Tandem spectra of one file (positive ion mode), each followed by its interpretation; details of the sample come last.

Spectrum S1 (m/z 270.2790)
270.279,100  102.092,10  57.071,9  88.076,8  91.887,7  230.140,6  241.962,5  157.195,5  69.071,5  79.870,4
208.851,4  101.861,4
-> Likely formula C17H35NO ([M+H]+, ion C17H36NO+). Confidence 0.94. Retention 408 s.
Assigned peaks: 57.071 C4H9+; 69.071 C5H9+; 88.076 C4H10NO+; 102.092 C5H12NO+; 157.195 C11H25+; 270.279 C17H36NO+ (precursor)
Chance of each structure for C17H35NO [M+H]+: 0.46 Heptadecanamide, CCCCCCCCCCCCCCCCC(N)=O; 0.06 Capsi-amide, CC(=O)NCCCCCCCCCCCCC(C)C; 0.48 not listed

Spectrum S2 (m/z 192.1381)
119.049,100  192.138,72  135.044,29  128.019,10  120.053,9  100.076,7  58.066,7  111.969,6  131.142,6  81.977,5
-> The ion is C12H18NO+. Class: Benzene and substituted derivatives. Confidence 1.00. Retention 410 s.
Assigned peaks: 58.066 C3H8N+; 100.076 C5H10NO+; 119.049 C8H7O+; 192.138 C12H18NO+ (precursor)

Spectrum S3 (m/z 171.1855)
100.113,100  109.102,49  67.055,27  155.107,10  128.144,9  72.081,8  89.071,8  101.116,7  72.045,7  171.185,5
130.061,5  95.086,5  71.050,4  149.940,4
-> Likely formula C10H22N2 ([M+H]+, ion C10H23N2+). Confidence 0.91. Retention 418 s.
Assigned peaks: 67.055 C5H7+; 72.081 C4H10N+; 100.113 C6H14N+; 128.144 C8H18N+; 171.185 C10H23N2+ (precursor)

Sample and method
Mass spectrometer: Q Exactive
Study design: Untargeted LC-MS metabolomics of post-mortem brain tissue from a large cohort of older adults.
Run type: blank
Data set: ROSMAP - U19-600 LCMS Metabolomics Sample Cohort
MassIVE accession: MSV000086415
